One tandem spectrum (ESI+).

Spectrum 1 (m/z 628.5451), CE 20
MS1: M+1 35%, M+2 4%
109.1031 8%; 137.1282 4%; 155.1370 9%; 183.1701 15%; 384.3054 5%; 411.3215 22%; 411.3436 100%; 412.3384 12%; 412.3604 15%; 439.3593 23%; 439.3779 61% "C27H51O4+"; 440.3823 10%; 441.3812 5%
Which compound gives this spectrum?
triacylglycerol; TG 34:0; C37H70O6; [M+NH4]+. Sum composition; the individual chains are not resolved. It comes off at 5.6 min.

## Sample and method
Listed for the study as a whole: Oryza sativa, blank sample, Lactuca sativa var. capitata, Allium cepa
MS platform: Waters Xevo G2 Q-Tof
Run details: tissue: leaf; organism: Laurus nobilis
Project: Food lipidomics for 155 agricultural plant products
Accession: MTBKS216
